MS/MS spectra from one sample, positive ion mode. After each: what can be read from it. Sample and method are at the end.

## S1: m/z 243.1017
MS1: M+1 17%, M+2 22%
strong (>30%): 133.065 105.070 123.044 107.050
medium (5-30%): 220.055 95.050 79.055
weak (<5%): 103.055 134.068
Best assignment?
Likely formula C15H14O3 ([M+H]+, ion C15H15O3+). Eluted at 405 s. Energy setting: 55.
Ranked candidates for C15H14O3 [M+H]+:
  Equol, Oc1ccc(C2COc3cc(O)ccc3C2)cc1 0.30
  3-(3-hydroxyphenyl)-3,4-dihydro-2H-1-benzopyran-7-ol, Oc1cccc(C2COc3cc(O)ccc3C2)c1 0.04
  something else 0.66
Assigned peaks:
  133.065 C9H9O+
  123.044 C7H7O2+
  107.050 C7H7O+
  105.070 C8H9+
  103.055 C8H7+
  95.050 C6H7O+
  79.055 C6H7+

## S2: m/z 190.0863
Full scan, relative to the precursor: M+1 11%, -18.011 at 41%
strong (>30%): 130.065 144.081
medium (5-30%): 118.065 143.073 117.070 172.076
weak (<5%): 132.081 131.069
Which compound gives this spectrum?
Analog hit: 2-hydroxy-3-(1H-indol-3-yl)butanoic acid | CC(c1c[nH]c2ccccc12)C(O)C(=O)O | [M+H]+ | delta -30.0106 | -CH2O. Likely C11H11NO2, observed as [M+H]+. The formula is firmer than the structure. Eluted at 409 s. Energy setting: 55.
Assigned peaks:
  172.076 C11H10NO+ loss of H2O
  144.081 C10H10N+ loss of CH2O2
  143.073 C10H9N+•
  132.081 C9H10N+ loss of C2H2O2
  130.065 C9H8N+ loss of C2H4O2
  118.065 C8H8N+ loss of C3H4O2

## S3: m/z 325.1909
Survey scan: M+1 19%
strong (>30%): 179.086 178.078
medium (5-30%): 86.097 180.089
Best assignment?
The ion is C20H25N2O2+. Eluted at 409 s. Energy setting: 55.
Assigned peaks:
  179.086 C14H11+
  178.078 C14H10+•
  86.097 C5H12N+

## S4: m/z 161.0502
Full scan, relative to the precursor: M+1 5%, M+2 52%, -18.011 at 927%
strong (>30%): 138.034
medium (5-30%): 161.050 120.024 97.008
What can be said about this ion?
Unknown. Eluted at 409 s. Energy setting: 55.

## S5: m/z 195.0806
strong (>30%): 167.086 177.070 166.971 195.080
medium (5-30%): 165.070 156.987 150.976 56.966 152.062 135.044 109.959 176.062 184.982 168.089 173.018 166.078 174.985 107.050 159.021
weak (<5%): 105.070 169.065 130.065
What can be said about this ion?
The ion is C14H11O+. Eluted at 410 s. Energy setting: 55.
Assigned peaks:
  195.080 C14H11O+ precursor
  177.070 C14H9+ loss of H2O
  176.062 C14H8+•
  169.065 C12H9O+ loss of C2H2
  167.086 C13H11+ loss of CO
  165.070 C13H9+ loss of CH2O
  152.062 C12H8+•
  107.050 C7H7O+ loss of C7H4

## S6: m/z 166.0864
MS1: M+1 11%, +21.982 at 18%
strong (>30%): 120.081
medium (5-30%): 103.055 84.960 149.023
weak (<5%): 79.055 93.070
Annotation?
Level 2: Phenylalanine | C9H11NO2 | [M+H]+ | NC(Cc1ccccc1)C(=O)O. Eluted at 412 s. Energy setting: 55.
Assigned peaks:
  120.081 C8H10N+ loss of CH2O2
  103.055 C8H7+ loss of CH5NO2
  93.070 C7H9+ loss of C2H3NO2
  79.055 C6H7+ loss of C3H5NO2

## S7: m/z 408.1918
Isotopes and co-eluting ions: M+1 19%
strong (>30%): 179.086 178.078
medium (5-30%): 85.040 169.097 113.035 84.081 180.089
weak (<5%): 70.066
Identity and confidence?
Likely formula C23H25N3O4 ([M+H]+, ion C23H26N3O4+). Eluted at 418 s. Energy setting: 55.
Ranked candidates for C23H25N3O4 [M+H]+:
  O=C1CNC(=O)C(CCCCNC(=O)OCC2c3ccccc3-c3ccccc32)N1 0.42
  something else 0.58
Assigned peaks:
  179.086 C14H11+
  178.078 C14H10+•
  169.097 C8H13N2O2+
  113.035 C4H5N2O2+
  85.040 C3H5N2O+
  84.081 C5H10N+
  70.066 C4H8N+

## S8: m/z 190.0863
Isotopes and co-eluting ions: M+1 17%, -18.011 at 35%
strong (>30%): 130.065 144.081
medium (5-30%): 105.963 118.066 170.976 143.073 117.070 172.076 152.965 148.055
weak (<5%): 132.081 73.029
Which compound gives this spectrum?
Likely formula C11H11NO2 ([M+H]+, ion C11H12NO2+). Eluted at 420 s. Energy setting: 55.
Ranked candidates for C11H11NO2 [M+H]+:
  2-hydroxy-3-(1H-indol-3-yl)propanal, O=CC(O)Cc1c[nH]c2ccccc12 0.12
  something else 0.88
Assigned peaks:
  172.076 C11H10NO+ loss of H2O
  144.081 C10H10N+ loss of CH2O2
  143.073 C10H9N+•
  132.081 C9H10N+ loss of C2H2O2
  130.065 C9H8N+ loss of C2H4O2
  118.066 C8H8N+ loss of C3H4O2
  117.070 C9H9+ loss of C2H3NO2
  73.029 C3H5O2+

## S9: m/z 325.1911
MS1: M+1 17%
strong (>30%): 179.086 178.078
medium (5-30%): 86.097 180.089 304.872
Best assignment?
The ion is C20H25N2O2+. Class: Fluorenes. Eluted at 420 s. Energy setting: 55.
Assigned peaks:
  179.086 C14H11+
  178.078 C14H10+•
  86.097 C5H12N+

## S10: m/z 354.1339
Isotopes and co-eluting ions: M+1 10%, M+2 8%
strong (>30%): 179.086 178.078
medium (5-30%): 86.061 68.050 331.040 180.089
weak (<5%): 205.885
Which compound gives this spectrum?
The ion is C20H20NO5+. Eluted at 421 s. Energy setting: 55.
Assigned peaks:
  179.086 C14H11+
  178.078 C14H10+•
  86.061 C4H8NO+
  68.050 C4H6N+

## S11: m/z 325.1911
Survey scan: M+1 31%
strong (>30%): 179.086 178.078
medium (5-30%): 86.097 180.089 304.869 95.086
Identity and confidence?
The ion is C20H25N2O2+. Eluted at 431 s. Energy setting: 55.
Assigned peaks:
  179.086 C14H11+
  178.078 C14H10+•
  95.086 C7H11+
  86.097 C5H12N+

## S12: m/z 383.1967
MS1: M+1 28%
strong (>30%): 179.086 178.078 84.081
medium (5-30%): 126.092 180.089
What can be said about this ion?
Likely formula C22H26N2O4 ([M+H]+, ion C22H27N2O4+). Class: Fluorenes. Eluted at 432 s. Energy setting: 55.
Assigned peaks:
  179.086 C14H11+
  178.078 C14H10+•
  126.092 C7H12NO+
  84.081 C5H10N+

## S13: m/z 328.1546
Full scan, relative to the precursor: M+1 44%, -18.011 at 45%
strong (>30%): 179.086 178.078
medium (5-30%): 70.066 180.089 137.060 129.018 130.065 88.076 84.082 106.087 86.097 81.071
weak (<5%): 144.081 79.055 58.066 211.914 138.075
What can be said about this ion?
Likely formula C19H21NO4 ([M+H]+, ion C19H22NO4+). Class: Fluorenes. Eluted at 435 s. Energy setting: 55.
Ranked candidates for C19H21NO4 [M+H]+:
  CC(O)C(CO)NC(=O)OCC1c2ccccc2-c2ccccc21 0.45
  9H-fluoren-9-ylmethyl N,N-bis(2-hydroxyethyl)carbamate, O=C(OCC1c2ccccc2-c2ccccc21)N(CCO)CCO 0.21
  something else 0.34
Assigned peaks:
  179.086 C14H11+
  178.078 C14H10+•
  144.081 C10H10N+
  137.060 C8H9O2+
  130.065 C9H8N+
  129.018 C5H5O4+
  106.087 C4H12NO2+
  88.076 C4H10NO+
  86.097 C5H12N+
  84.082 C5H10N+
  81.071 C6H9+
  79.055 C6H7+
  70.066 C4H8N+
  58.066 C3H8N+

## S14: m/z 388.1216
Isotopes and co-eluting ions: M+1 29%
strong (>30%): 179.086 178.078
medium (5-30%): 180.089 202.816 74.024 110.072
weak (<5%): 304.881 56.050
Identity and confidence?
The ion is C20H22NO5S+. Eluted at 438 s. Energy setting: 55.
Assigned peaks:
  179.086 C14H11+
  178.078 C14H10+•
  74.024 C2H4NO2+
  56.050 C3H6N+

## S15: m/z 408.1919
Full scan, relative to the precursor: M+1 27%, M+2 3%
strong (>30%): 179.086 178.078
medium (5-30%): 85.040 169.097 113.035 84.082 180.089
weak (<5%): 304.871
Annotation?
Likely formula C23H25N3O4 ([M+H]+, ion C23H26N3O4+). Eluted at 439 s. Energy setting: 55.
Ranked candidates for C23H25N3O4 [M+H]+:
  O=C1CNC(=O)C(CCCCNC(=O)OCC2c3ccccc3-c3ccccc32)N1 0.42
  something else 0.58
Assigned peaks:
  179.086 C14H11+
  178.078 C14H10+•
  169.097 C8H13N2O2+
  113.035 C4H5N2O2+
  85.040 C3H5N2O+
  84.082 C5H10N+

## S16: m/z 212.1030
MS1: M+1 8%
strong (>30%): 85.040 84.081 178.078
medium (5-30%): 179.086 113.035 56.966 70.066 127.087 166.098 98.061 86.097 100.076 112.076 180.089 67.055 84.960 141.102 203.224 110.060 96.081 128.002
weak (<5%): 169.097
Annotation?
The ion is C9H14N3O3+. Eluted at 439 s. Energy setting: 55.
Assigned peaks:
  169.097 C8H13N2O2+ loss of HNCO
  166.098 C8H12N3O+ loss of CH2O2
  141.102 C7H13N2O+ loss of C2HNO2
  127.087 C6H11N2O+ loss of C3H3NO2
  113.035 C4H5N2O2+ loss of C5H9NO
  112.076 C6H10NO+
  110.060 C6H8NO+
  100.076 C5H10NO+
  98.061 C5H8NO+
  96.081 C6H10N+
  86.097 C5H12N+
  85.040 C3H5N2O+
  84.081 C5H10N+
  70.066 C4H8N+
  67.055 C5H7+

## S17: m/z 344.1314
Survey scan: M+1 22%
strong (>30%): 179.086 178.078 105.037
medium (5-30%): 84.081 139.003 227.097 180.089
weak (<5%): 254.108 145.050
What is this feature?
The ion is C19H22NO3S+. Eluted at 439 s. Energy setting: 55.
Assigned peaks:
  179.086 C14H11+
  178.078 C14H10+•
  105.037 C4H9OS+
  84.081 C5H10N+

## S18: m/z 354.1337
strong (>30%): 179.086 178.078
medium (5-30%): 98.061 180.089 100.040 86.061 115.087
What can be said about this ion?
The ion is C20H20NO5+. Eluted at 443 s. Energy setting: 55.
Assigned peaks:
  179.086 C14H11+
  178.078 C14H10+•
  100.040 C4H6NO2+
  98.061 C5H8NO+
  86.061 C4H8NO+

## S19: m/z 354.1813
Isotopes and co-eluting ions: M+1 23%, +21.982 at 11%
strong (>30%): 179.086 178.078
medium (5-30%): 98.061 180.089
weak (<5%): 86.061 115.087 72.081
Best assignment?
Tentative composition C20H24N3O3+. Eluted at 443 s. Energy setting: 55.
Ranked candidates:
  9H-fluoren-9-ylmethyl N-(4-isocyanatobutyl)carbamate, O=C=NCCCCNC(=O)OCC1c2ccccc2-c2ccccc21 as [M+NH4]+ 0.12
  NC(=O)NCCCCNC(=O)OCC1c2ccccc2-c2ccccc21 as [M+H]+ (in silico) 0.07
  something else 0.81
Assigned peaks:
  179.086 C14H11+
  178.078 C14H10+•
  115.087 C5H11N2O+
  98.061 C5H8NO+
  86.061 C4H8NO+
  72.081 C4H10N+

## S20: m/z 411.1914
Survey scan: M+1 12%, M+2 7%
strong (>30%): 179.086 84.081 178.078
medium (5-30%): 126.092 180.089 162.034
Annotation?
Likely formula C23H26N2O5 ([M+H]+, ion C23H27N2O5+). Eluted at 448 s. Energy setting: 55.
Ranked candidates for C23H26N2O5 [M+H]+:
  CC(=O)NCCCCC(NC(=O)OCC1c2ccccc2-c2ccccc21)C(=O)O 0.26
  CC(=O)NC(CCCCNC(=O)OCC1c2ccccc2-c2ccccc21)C(=O)O (in silico) 0.09
  something else 0.65
Assigned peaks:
  179.086 C14H11+
  178.078 C14H10+•
  126.092 C7H12NO+
  84.081 C5H10N+

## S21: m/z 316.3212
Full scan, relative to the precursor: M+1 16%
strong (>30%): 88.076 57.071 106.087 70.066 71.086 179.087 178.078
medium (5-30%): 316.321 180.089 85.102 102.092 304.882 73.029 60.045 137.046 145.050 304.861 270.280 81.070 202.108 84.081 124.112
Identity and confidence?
The ion is C19H42NO2+. Eluted at 450 s. Energy setting: 55.
Assigned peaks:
  316.321 C19H42NO2+ precursor
  270.280 C17H36NO+ loss of C2H6O
  85.102 C6H13+
  81.070 C6H9+
  73.029 C3H5O2+
  71.086 C5H11+
  57.071 C4H9+

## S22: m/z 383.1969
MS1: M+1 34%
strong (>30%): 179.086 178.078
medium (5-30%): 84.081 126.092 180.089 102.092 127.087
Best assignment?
Likely formula C22H26N2O4 ([M+H]+, ion C22H27N2O4+). Eluted at 453 s. Energy setting: 55.
Assigned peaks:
  179.086 C14H11+
  178.078 C14H10+•
  127.087 C6H11N2O+
  126.092 C7H12NO+
  102.092 C5H12NO+
  84.081 C5H10N+

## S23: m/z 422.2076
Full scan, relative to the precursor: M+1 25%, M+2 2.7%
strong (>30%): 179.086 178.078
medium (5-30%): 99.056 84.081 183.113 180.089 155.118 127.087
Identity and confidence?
Level 4: C24H27N3O4 | [M+H]+. Eluted at 454 s. Energy setting: 55.
Assigned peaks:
  183.113 C9H15N2O2+
  179.086 C14H11+
  178.078 C14H10+•
  155.118 C8H15N2O+
  127.087 C6H11N2O+
  99.056 C4H7N2O+
  84.081 C5H10N+

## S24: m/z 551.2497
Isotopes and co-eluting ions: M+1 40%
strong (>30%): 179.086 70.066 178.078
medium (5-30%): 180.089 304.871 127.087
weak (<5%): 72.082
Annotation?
Likely formula C29H34N4O7 ([M+H]+, ion C29H35N4O7+). Class: Polypeptides. Eluted at 455 s. Energy setting: 55.
Ranked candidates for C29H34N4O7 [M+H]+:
  CC(C)C(NC(=O)C1CCCN1C(=O)CNC(=O)OCC1c2ccccc2-c2ccccc21)C(=O)NCC(=O)O (in silico) 0.13
  something else 0.87
Assigned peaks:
  179.086 C14H11+
  178.078 C14H10+•
  127.087 C6H11N2O+
  72.082 C4H10N+
  70.066 C4H8N+

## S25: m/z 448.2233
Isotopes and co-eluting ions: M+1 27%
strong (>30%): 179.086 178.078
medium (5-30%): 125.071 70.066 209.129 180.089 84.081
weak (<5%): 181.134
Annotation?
Likely formula C26H29N3O4 ([M+H]+, ion C26H30N3O4+). Eluted at 456 s. Energy setting: 55.
Ranked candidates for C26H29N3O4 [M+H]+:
  O=C(NCCCCC1NC(=O)C2CCCN2C1=O)OCC1c2ccccc2-c2ccccc21 (in silico) 0.16
  something else 0.84
Assigned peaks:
  209.129 C11H17N2O2+
  181.134 C10H17N2O+
  179.086 C14H11+
  178.078 C14H10+•
  125.071 C6H9N2O+
  84.081 C5H10N+
  70.066 C4H8N+

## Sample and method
Organism or sample type: Bacteroides thetaiotaomicron
Instrument: Thermo Q-Exactive HF
Preparation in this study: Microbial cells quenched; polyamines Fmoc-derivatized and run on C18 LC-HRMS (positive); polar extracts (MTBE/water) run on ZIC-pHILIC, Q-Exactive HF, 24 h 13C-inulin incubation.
Material: microbial cells
Strain: ATCC 29148
Treatment: 13C-labelled inulin tracer
Time: 24 h
Method: Fmoc-derivatization-LC-HRMS
Study: Investigation of polyamine biosynthesis and metabolism in gut microbiome by stale isotope resolved metabolomics
